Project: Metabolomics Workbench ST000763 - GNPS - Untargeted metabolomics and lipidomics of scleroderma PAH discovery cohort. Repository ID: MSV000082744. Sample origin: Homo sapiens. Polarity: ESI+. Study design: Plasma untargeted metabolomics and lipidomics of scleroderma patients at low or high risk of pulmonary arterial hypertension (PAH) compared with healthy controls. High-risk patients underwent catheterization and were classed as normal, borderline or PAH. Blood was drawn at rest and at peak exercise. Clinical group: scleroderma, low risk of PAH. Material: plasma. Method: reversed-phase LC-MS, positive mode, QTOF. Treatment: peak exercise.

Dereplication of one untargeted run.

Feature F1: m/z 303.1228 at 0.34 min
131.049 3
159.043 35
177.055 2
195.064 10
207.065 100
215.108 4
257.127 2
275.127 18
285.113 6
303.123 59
The ion is C17H19O5+. Confidence 1.00.
Peak formulas, by exact mass: 303.123 C17H19O5+ precursor; 285.113 C17H17O4+; 275.127 C16H19O4+; 215.108 C14H15O2+; 207.065 C11H11O4+; 195.064 C10H11O4+

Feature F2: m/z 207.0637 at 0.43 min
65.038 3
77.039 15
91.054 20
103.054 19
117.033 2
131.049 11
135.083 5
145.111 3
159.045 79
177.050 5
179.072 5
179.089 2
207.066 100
The ion is C11H11O4+. Confidence 1.00.
Peak formulas, by exact mass: 207.066 C11H11O4+ precursor; 159.045 C10H7O2+; 131.049 C9H7O+; 103.054 C8H7+; 91.054 C7H7+; 77.039 C6H5+

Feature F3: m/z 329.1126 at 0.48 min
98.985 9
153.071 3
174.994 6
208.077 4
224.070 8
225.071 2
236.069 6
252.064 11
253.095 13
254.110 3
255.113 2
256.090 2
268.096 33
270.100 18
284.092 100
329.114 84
The ion is C17H17N2O5+. Likely class: Benzene and substituted derivatives. Confidence 0.98.
Possible structures (probability): 30% Nifedipine, COC(=O)C1=C(C)N=C(C)C(C(=O)OC)C1c1ccccc1[N+](=O)[O-] as [M+H-H2O]+; 21% COC(=O)c1c(C)nc(C)c(C(=O)OC)c1-c1ccccc1N=O as [M+H]+; 49% not listed
Peak formulas, by exact mass: 329.114 C17H17N2O5+ precursor; 284.092 C16H14NO4+; 270.100 C15H14N2O3+•; 268.096 C16H14NO3+; 252.064 C15H10NO3+; 236.069 C15H10NO2+; 224.070 C14H10NO2+; 208.077 C14H10NO+

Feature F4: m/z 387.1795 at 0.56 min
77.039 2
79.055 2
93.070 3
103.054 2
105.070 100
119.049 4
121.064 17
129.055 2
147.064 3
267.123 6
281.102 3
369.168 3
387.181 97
The ion is C22H27O6+. Confidence 0.99.
Peak formulas, by exact mass: 387.181 C22H27O6+ precursor; 267.123 C14H19O5+; 121.064 C8H9O+; 105.070 C8H9+

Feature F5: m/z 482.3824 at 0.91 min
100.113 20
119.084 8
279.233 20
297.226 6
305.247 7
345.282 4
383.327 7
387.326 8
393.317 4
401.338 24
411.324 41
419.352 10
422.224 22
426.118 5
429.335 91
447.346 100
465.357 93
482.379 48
Tentative composition C28H52NO5+. This ion alone may not settle the call. Confidence 0.78.
Peak formulas, by exact mass: 482.379 C28H52NO5+ precursor; 465.357 C28H49O5+; 447.346 C28H47O4+; 429.335 C28H45O3+; 419.352 C27H47O3+; 411.324 C28H43O2+; 393.317 C28H41O+; 387.326 C26H43O2+; 305.247 C20H33O2+; 279.233 C18H31O2+

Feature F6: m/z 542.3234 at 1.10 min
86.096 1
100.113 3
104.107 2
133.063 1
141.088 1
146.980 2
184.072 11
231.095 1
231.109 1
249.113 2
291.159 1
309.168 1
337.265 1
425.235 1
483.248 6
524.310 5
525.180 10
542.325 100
The ion is C26H50NNaO7P+. Likely class: Glycerophospholipids. This ion alone may not settle the call. Confidence 0.92.
Peak formulas, by exact mass: 542.325 C26H50NNaO7P+ precursor; 524.310 C26H48NNaO6P+; 483.248 C23H41NaO7P+; 291.159 C17H23O4+; 249.113 C14H17O4+; 141.088 C6H14NaO2+; 133.063 C7H10NaO+; 104.107 C5H14NO+; 100.113 C6H14N+; 86.096 C5H12N+

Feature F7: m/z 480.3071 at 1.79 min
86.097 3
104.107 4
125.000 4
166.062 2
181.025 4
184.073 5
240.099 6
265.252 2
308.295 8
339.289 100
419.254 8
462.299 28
The ion is C23H47NO7P+. Likely class: Glycerophospholipids. Confidence 1.00.
Peak formulas, by exact mass: 462.299 C23H45NO6P+; 419.254 C21H40O6P+; 339.289 C21H39O3+; 308.295 C20H38NO+; 240.099 C8H19NO5P+; 184.073 C5H15NO4P+; 125.000 C2H6O4P+; 104.107 C5H14NO+

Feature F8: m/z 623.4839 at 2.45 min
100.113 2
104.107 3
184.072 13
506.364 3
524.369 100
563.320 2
No confident match or formula.

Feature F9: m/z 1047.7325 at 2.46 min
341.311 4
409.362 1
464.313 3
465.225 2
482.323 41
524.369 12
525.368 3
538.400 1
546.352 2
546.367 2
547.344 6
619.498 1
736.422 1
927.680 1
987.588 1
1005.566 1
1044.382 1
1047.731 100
The ion is C52H109N2O14P2+. Likely class: Glycerophospholipids. Confidence 0.90.
Peak formulas, by exact mass: 1047.731 C52H109N2O14P2+ precursor; 482.323 C23H49NO7P+; 464.313 C23H47NO6P+

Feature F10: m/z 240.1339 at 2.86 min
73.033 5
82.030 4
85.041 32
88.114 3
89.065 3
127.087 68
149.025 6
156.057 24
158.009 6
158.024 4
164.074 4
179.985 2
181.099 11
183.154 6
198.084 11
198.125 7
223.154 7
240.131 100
Not annotated.

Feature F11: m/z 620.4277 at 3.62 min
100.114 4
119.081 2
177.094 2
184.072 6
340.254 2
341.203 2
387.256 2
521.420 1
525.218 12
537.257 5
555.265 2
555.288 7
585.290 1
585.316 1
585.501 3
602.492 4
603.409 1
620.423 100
Level 3: PC 24:1 | C32H62NO8P | [M+H]+.
Peak formulas, by exact mass: 620.423 C32H63NO8P+ precursor; 521.420 C32H57O5+; 184.072 C5H15NO4P+

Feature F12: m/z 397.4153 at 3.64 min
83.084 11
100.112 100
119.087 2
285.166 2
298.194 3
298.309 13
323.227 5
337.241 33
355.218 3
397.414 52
The ion is C25H53N2O+. Confidence 0.94.
Possible structures for C25H52N2O [M+H]+ (probability): 14% CCCCCCCCCCCCCCCCCCC(=O)NCCCCCCN (in silico); 86% not listed
Peak formulas, by exact mass: 397.414 C25H53N2O+ precursor; 298.309 C19H40NO+; 100.112 C6H14N+; 83.084 C6H11+
